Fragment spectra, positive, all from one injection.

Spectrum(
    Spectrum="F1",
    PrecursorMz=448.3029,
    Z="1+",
    peakList=[(76.0392, 40, "C2H6NO2+"), (158.0811, 36, "C7H12NO3+ (piece *C(C)CCC(=O)NCC(=O)O)"), (159.1167, 13, "C12H15+"), (199.1478, 19, "C15H19+"), (209.1321, 42, "C16H17+"), (211.1477, 14, "C16H19+"), (213.1634, 31, "C16H21+"), (225.1634, 12, "C17H21+"), (227.1429, 37, "C16H19O+"), (227.1782, 21), (241.1946, 12, "C18H25+"), (319.2413, 73, "C24H31+"), (337.2518, 100, "C24H33O+"), (412.2838, 69, "C26H38NO3+")]
)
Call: [M+H-H2O]+, C26H43NO6, CC(CCC(=O)NCC(=O)O)C1CCC2C3C(O)CC4CC(O)CCC4(C)C3CC(O)C12C, glycocholic acid [level 2]. Class: Steroids and steroid derivatives. RT = 5.0 min

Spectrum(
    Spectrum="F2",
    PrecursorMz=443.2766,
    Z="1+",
    peakList=[(95.0856, 10, "C7H11+"), (99.0440, 21, "C5H7O2+"), (101.0597, 21, "C5H9O2+"), (115.0753, 18, "C6H11O2+"), (143.0703, 14, "C7H11O3+"), (145.1011, 10, "C11H13+"), (159.1167, 11, "C12H15+"), (221.1158, 25), (222.1368, 10), (251.1789, 20, "C19H23+"), (264.1465, 18), (269.1893, 27, "C19H25O+"), (407.2570, 25, "C27H35O3+"), (425.2678, 100, "C27H37O4+")]
)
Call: The ion is C27H39O5+. Class: Steroids and steroid derivatives. RT = 5.1 min

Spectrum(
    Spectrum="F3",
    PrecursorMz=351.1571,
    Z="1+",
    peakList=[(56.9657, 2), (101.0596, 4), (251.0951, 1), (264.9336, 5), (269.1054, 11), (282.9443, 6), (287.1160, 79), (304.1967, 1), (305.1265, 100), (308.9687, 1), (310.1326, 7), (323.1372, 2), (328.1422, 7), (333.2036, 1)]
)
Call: Unknown. RT = 5.1 min

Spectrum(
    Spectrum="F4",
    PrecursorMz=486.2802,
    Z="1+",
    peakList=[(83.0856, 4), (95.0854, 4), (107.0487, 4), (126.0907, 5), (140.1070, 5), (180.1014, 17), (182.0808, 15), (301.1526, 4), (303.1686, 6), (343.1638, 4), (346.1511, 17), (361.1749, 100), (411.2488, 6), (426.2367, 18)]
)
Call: Unknown. RT = 5.0 min

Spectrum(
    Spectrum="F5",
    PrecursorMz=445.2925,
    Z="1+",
    peakList=[(85.0648, 34, "C5H9O+"), (95.0855, 22, "C7H11+"), (113.0596, 43, "C6H9O2+"), (121.0645, 25, "C8H9O+"), (153.0912, 32, "C9H13O2+"), (195.1013, 100, "C11H15O3+"), (213.1630, 31, "C16H21+"), (229.1582, 31, "C16H21O+"), (267.1742, 53, "C19H23O+"), (269.1898, 32, "C19H25O+"), (297.2201, 31, "C21H29O+"), (391.2609, 27), (409.2737, 75, "C27H37O3+"), (427.2852, 61, "C27H39O4+")]
)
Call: The ion is C27H41O5+. RT = 5.0 min

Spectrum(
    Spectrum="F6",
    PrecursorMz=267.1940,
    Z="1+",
    peakList=[(81.0698, 23, "C6H9+"), (83.0855, 31, "C6H11+"), (93.0697, 19, "C7H9+"), (107.0854, 24, "C8H11+"), (119.0855, 26, "C9H11+"), (121.1010, 70, "C9H13+"), (133.1011, 46, "C10H13+"), (135.1167, 34, "C10H15+"), (137.0960, 75, "C9H13O+"), (147.1167, 27, "C11H15+"), (151.1117, 65, "C10H15O+"), (213.1633, 35, "C16H21+"), (231.1743, 46, "C16H23O+"), (249.1845, 100, "C16H25O2+")]
)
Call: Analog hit: FA 18:2;O3 | [M+H-2H2O]+ | delta -26.0157 | -C2H2. 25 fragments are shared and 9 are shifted. Ion formula C16H27O3+. The scaffold is a hypothesis. RT = 5.0 min

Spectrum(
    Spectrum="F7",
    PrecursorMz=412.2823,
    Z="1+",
    peakList=[(76.0392, 55, "C2H6NO2+"), (158.0810, 44, "C7H12NO3+"), (159.1166, 17, "C12H15+"), (199.1478, 24, "C15H19+"), (209.1320, 50, "C16H17+"), (211.1476, 17, "C16H19+"), (213.1633, 35, "C16H21+"), (225.1633, 18, "C17H21+"), (227.1429, 41, "C16H19O+"), (227.1784, 27, "C17H23+"), (241.1943, 16, "C18H25+"), (319.2413, 75, "C24H31+"), (337.2516, 100, "C24H33O+"), (412.2837, 49, "C26H38NO3+ precursor")]
)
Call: The ion is C26H38NO3+. Class: Steroids and steroid derivatives. Possibly an in-source product of F1. RT = 5.0 min

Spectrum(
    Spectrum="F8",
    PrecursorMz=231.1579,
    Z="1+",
    peakList=[(67.0543, 10, "C5H7+"), (69.0699, 17, "C5H9+"), (81.0698, 18, "C6H9+"), (83.0854, 28, "C6H11+"), (93.0698, 17, "C7H9+"), (95.0854, 15, "C7H11+"), (97.0646, 16, "C6H9O+"), (107.0854, 15, "C8H11+"), (111.0803, 15, "C7H11O+"), (121.1010, 11, "C9H13+"), (149.1323, 100, "C11H17+"), (159.1167, 17, "C12H15+"), (167.1429, 44, "C11H19O+"), (231.1586, 33, "C12H23O4+ precursor")]
)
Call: Ion C12H23O4+, likely [M+H]+ of C12H22O4; structure open. Class: Fatty Acyls. RT = 5.1 min.
Possible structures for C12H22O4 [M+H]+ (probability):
- Dodecanedioic acid, O=C(O)CCCCCCCCCCC(=O)O (39%)
- something else (61%)

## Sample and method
Sample origin: Ovis aries
Acquired on: Q Exactive
Study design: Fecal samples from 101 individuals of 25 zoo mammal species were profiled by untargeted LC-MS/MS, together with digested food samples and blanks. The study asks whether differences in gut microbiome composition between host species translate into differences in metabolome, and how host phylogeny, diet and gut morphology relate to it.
Run details: method: LC-MS/MS, Q Exactive, DDA; extract: 50% methanol; material: feces
Data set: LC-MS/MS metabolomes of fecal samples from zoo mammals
